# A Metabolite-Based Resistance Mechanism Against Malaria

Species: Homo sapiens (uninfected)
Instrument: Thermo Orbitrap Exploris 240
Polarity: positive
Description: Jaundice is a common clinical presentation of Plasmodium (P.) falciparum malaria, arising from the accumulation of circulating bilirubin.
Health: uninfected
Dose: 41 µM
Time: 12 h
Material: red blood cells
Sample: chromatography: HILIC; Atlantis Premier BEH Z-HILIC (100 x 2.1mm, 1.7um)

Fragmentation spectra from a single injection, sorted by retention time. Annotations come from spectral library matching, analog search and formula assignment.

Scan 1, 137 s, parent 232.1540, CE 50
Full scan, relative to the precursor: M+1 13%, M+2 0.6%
232.1543 (8, C11H22NO4+ (precursor)), 173.0800 (5, C8H13O4+ (loss of C3H9N)), 85.0283 (100, C4H5O2+ (loss of C7H17NO2)), 60.0806 (7, C3H10N+ (loss of C8H12O4))
Result: Lipid CAR 4:0 (C11H22NO4, [M]+), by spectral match. Belongs to acylcarnitine.

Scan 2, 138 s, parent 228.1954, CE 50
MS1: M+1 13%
154.1913 (64), 109.1013 (100, C8H13+ (loss of C5H13NO2)), 95.0860 (78, C7H11+ (loss of C6H15NO2)), 81.0700 (68, C6H9+ (loss of C7H17NO2)), 67.0543 (82, C5H7+ (loss of C8H19NO2)), 57.0699 (60, C4H9+ (loss of C9H17NO2)), 55.0542 (99, C4H7+ (loss of C9H19NO2))
Result: Ion formula C13H26NO2+; adduct and structure open. Confidence 1.00.

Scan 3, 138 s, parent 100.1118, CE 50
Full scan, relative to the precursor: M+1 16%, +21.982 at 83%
100.1119 (100, C6H14N+ (precursor)), 83.0855 (40, C6H11+ (loss of NH3)), 55.0543 (45, C4H7+ (loss of C2H7N)), 55.0220 (16)
Result: Ion formula C6H14N+; adduct and structure open. Confidence 1.00.

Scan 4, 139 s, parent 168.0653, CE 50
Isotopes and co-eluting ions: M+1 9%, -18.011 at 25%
168.0663 (18, C8H10NO3+ (precursor)), 150.0550 (100, C8H8NO2+ (loss of H2O)), 127.0706 (7), 122.0604 (20, C7H8NO+ (loss of CH2O2)), 94.0654 (20, C6H8N+ (loss of C2H2O3)), 83.0001 (7), 57.9854 (7)
Result: Ion C8H10NO3+, likely [M+H]+ of C8H9NO3; structure open. Confidence 0.98.
Structure candidates for C8H9NO3 [M+H]+, most likely first: Pyridoxal, Cc1ncc(CO)c(C=O)c1O: 0.15 | none of these: 0.85

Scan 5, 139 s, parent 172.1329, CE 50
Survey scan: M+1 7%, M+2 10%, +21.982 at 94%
161.1945 (35), 116.9850 (35), 109.1015 (84, C8H13+ (loss of CH5NO2)), 67.0543 (100, C5H7+ (loss of C4H11NO2)), 66.9422 (41)
Result: Ion formula C9H18NO2+; adduct and structure open. Confidence 0.99.

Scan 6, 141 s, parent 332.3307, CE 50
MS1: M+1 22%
332.3309 (81, C23H42N+ (precursor)), 240.2685 (28, C16H34N+ (loss of C7H8)), 91.0541 (100, C7H7+), 58.0650 (42, C3H8N+)
Result: Benzyl-dimethyl-tetradecylammonium, CCCCCCCCCCCCCC[N+](C)(C)Cc1ccccc1 or a close isomer (C23H42N, [M]+). Likely class: Benzene and substituted derivatives. Confidence 0.97.
Structure candidates for C23H42N [M]+, most likely first: Benzyl-dimethyl-tetradecylammonium, CCCCCCCCCCCCCC[N+](C)(C)Cc1ccccc1: 0.97 | none of these: 0.03

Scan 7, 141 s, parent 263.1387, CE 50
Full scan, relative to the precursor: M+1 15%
263.1393 (37, C14H19N2O3+ (precursor)), 208.1701 (14), 204.0657 (67, C11H10NO3+ (loss of C3H9N)), 186.0552 (18, C11H8NO2+ (loss of C3H11NO)), 176.0708 (56, C10H10NO2+ (loss of C4H9NO)), 158.0601 (83, C10H8NO+ (loss of C4H11NO2)), 148.0759 (30, C9H10NO+ (loss of C5H9NO2)), 132.0447 (83, C8H6NO+ (loss of C6H13NO2)), 130.0650 (100, C9H8N+ (loss of C5H11NO3)), 73.8837 (14), 62.9584 (13), 60.0807 (89, C3H10N+)
Result: Ion formula C14H19N2O3+; adduct and structure open. Confidence 1.00.

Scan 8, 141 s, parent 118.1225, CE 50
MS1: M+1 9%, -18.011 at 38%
118.1225 (100, C6H16NO+ (precursor)), 100.1120 (40, C6H14N+ (loss of H2O)), 86.0963 (4), 74.0963 (12, C4H12N+ (loss of C2H4O)), 73.9487 (2), 72.0807 (41, C4H10N+ (loss of C2H6O)), 59.0729 (16), 58.0651 (10), 45.0334 (4, C2H5O+ (loss of C4H11N)), 44.0495 (14, C2H6N+ (loss of C4H10O))
Result: N,N-Diethylethanolamine, C6H15NO, [M+H]+, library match (level 2). SMILES CCN(CC)CCO. Class: Organic nitrogen compounds > Organonitrogen compounds.

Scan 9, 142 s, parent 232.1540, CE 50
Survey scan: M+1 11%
232.1546 (11, C11H22NO4+ (precursor)), 173.0808 (7, C8H13O4+ (loss of C3H9N)), 85.0283 (100, C4H5O2+ (loss of C7H17NO2)), 60.0807 (7, C3H10N+ (loss of C8H12O4))
Result: CAR 4:0, C11H21NO4, [M+H]+; acylcarnitine by its class-specific fragments.

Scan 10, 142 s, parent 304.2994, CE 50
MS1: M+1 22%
304.2998 (53, C21H38N+ (precursor)), 212.2371 (25, C14H30N+ (loss of C7H8)), 91.0542 (100, C7H7+), 58.0651 (37, C3H8N+)
Result: Benzododecinium, CCCCCCCCCCCC[N+](C)(C)Cc1ccccc1 or a close isomer (C21H38N, [M]+). Likely class: Benzene and substituted derivatives. Confidence 0.97.
Structure candidates for C21H38N [M]+, most likely first: Benzododecinium, CCCCCCCCCCCC[N+](C)(C)Cc1ccccc1: 0.97 | none of these: 0.03

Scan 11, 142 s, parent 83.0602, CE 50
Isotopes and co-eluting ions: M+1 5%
83.0600 (23, C4H7N2+ (precursor)), 42.0338 (100, C2H4N+ (loss of C2H3N))
Result: Ion formula C4H7N2+; adduct and structure open. Confidence 0.99.

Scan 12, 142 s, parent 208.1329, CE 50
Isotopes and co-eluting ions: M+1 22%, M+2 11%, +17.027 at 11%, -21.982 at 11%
208.1330 (100, C12H18NO2+ (precursor)), 131.0495 (35, C9H7O+ (loss of C3H11NO)), 107.0493 (46, C7H7O+ (loss of C5H11NO)), 103.0545 (58, C8H7+ (loss of C4H11NO2)), 83.0823 (27)
Result: Ion formula C12H18NO2+; adduct and structure open. Confidence 1.00.
